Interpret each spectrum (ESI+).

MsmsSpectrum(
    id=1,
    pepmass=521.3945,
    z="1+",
    msms=[(503.3841,100,"C30H51N2O4+ (loss of H2O)"),(485.3742,79,"C30H49N2O3+ (loss of 2 H2O)"),(521.3938,76,"C30H53N2O5+ precursor"),(130.0850,54,"C6H12NO2+"),(147.1131,35,"C6H15N2O2+"),(129.1016,25,"C6H13N2O+"),(486.3715,24),(504.3910,23,"C30H52N2O4+•"),(339.2683,22),(321.2602,20),(519.3801,14),(84.0809,11,"C5H10N+"),(201.1627,10,"C15H21+"),(229.1564,10),(161.1333,10),(213.1626,9,"C16H21+"),(131.0883,9),(175.1476,8,"C13H19+"),(159.1156,8,"C12H15+"),(173.1342,8),(135.1172,8,"C10H15+"),(501.3675,8),(225.1610,7),(177.1250,7),(239.1789,7,"C18H23+"),(203.1436,6,"C14H19O+"),(199.1496,6),(215.1416,6,"C15H19O+"),(229.1936,5,"C17H25+"),(215.1799,5,"C16H23+"),(487.3758,5),(189.1627,5,"C14H21+"),(340.2749,5),(187.1501,5),(175.1079,5,"C7H15N2O3+"),(467.3641,5,"C30H47N2O2+ (loss of 3 H2O)")]
)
Ion formula C30H53N2O5+; adduct and structure open. Confidence 1.00. Elutes at 4.3 min.

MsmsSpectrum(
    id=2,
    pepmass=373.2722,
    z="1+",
    msms=[(355.2625,100,"C24H35O2+ (loss of H2O)"),(337.2502,81,"C24H33O+ (loss of 2 H2O)"),(147.1160,48,"C11H15+"),(135.1158,40,"C10H15+"),(107.0865,37),(159.1161,37,"C12H15+"),(357.2761,34),(173.1305,33),(215.1780,27,"C16H23+"),(145.0980,26),(161.1320,26,"C12H17+"),(319.2423,25,"C24H31+ (loss of 3 H2O)"),(371.2059,24),(356.2609,23),(338.2568,23),(353.1982,21),(133.0993,21),(279.2105,20,"C21H27+ (loss of C3H10O3)"),(149.1313,19,"C11H17+"),(157.0996,19),(247.1695,19,"C16H23O2+"),(143.0849,17,"C11H11+"),(187.1472,16,"C14H19+"),(231.1699,16),(243.1723,15,"C17H23O+"),(119.0844,15,"C9H11+"),(199.1451,14),(201.1638,14,"C15H21+"),(91.0561,14),(93.0708,14),(215.1393,13),(189.1633,13,"C14H21+"),(175.1460,13),(227.1765,12),(129.0710,12),(177.1260,12,"C12H17O+")]
)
Ion formula C24H37O3+; adduct and structure open. Confidence 1.00. Elutes at 5.6 min.

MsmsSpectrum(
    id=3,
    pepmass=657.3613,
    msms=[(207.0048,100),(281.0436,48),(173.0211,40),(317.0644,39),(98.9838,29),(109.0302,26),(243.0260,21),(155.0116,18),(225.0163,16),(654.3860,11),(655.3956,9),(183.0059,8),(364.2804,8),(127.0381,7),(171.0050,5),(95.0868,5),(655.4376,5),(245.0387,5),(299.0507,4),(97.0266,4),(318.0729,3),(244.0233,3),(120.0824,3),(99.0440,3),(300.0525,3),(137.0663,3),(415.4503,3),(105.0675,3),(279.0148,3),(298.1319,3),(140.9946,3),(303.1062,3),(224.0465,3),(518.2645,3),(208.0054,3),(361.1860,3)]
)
No confident match or formula. Elutes at 7.0 min.

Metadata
Sample origin: Mus musculus
Instrument: impact
This injection: method: C18 RP-UHPLC, Bruker Maxis Impact, positive ESI; extract: methanol-water (1:1); health: healthy; material: caecum tissue
Title: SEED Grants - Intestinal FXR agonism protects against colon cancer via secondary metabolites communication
